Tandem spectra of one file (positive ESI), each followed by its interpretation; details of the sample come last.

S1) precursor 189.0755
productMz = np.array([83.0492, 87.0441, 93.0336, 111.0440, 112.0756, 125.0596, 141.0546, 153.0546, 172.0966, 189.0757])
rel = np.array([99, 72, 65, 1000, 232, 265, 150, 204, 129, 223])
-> Ion formula C8H13O5+; adduct and structure open. Estimated probability 1.00. RT = 0.4 min

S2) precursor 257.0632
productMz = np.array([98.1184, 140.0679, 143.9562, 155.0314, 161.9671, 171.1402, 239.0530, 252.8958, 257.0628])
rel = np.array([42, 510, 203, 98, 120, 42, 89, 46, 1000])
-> Unknown. RT = 1.0 min

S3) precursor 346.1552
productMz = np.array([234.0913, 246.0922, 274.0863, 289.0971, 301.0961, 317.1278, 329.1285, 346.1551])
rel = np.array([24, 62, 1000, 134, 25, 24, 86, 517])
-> Fragment formulas: 289.0971 C18H13N2O2+, 274.0863 C18H12NO2+. C21H20N3O2+; most likely C21H19N3O2 as [M+H]+. No structure assigned. Estimated probability 0.72. RT = 2.4 min

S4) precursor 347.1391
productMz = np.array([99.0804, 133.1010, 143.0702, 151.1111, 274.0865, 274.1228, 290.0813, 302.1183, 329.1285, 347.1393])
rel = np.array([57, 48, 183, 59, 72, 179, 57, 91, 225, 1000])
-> Peaks explained: 329.1285 C21H17N2O2+, 302.1183 C20H16NO2+, 274.1228 C19H16NO+, 274.0865 C18H12NO2+, 143.0702 C7H11O3+, 99.0804 C6H11O+. Formula only (level 4): C21H18N2O3, [M+H]+. RT = 2.9 min

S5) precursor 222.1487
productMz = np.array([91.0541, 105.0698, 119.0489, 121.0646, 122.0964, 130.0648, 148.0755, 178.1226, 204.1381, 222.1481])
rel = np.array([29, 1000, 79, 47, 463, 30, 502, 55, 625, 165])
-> Fragments: 204.1381 C13H18NO+, 178.1226 C11H16NO+, 148.0755 C9H10NO+, 122.0964 C8H12N+, 119.0489 C8H7O+, 105.0698 C8H9+. Ion formula C13H20NO2+; adduct and structure open. Class: Fatty Acyls. Estimated probability 1.00. RT = 3.1 min

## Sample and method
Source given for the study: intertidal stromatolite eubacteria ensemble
Instrument: Q Exactive
Preparation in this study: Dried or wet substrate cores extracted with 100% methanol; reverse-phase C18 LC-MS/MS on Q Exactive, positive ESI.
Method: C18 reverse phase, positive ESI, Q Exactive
Extract: methanol (100%)
Material: stromatolite substrate core
Time: day 2
Setting: Lower of pool
Core depth: middle
Project: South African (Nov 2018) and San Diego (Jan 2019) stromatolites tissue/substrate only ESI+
